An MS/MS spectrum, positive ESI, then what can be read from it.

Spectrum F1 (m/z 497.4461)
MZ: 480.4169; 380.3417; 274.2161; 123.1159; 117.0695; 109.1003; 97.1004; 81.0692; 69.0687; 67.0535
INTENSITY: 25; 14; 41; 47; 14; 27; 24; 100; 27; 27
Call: Ion formula probably C33H57N2O+. Confidence 0.54. Eluted at 3.6 min.
Annotated peaks: 67.0535 C5H7+; 81.0692 C6H9+; 97.1004 C7H13+; 109.1003 C8H13+; 117.0695 C9H9+; 123.1159 C9H15+; 274.2161 C18H28NO+; 380.3417 C28H44+•; 480.4169 C33H54NO+ (NH3 lost)

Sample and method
Organism or sample type: Tunicata
Mass spectrometer: 6545 Q-TOF LC/MS
Preparation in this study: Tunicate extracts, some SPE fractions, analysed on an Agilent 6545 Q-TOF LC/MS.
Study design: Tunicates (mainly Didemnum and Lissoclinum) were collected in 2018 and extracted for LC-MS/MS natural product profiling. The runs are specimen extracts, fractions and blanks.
Method: Agilent 6545 Q-TOF LC/MS
Material: tunicate
Project: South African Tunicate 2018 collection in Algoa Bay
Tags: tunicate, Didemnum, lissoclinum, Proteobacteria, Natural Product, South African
